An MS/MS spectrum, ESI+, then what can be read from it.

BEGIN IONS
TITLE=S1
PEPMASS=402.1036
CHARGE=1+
89.039 1
117.034 3
145.028 30 C9H5O2+
146.032 3
149.060 1
150.055 2
177.055 100 C10H9O3+
178.050 17 C9H8NO3+
179.052 2
196.060 6 C9H10NO4+
END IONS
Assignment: Precursor ion composition C16H20NO11+; no structure assigned. Retention time: 1.9 min.

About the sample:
Organism: Zea mays
Acquired on: Q-Exactive
Study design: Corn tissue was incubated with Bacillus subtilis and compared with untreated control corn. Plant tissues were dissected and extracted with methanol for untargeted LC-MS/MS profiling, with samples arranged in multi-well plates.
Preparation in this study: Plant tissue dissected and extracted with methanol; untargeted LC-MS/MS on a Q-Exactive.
Sample: treatment: untreated control; material: corn plant tissue; extract: methanol
Data set: Corn-Bacillus Interaction V
Repository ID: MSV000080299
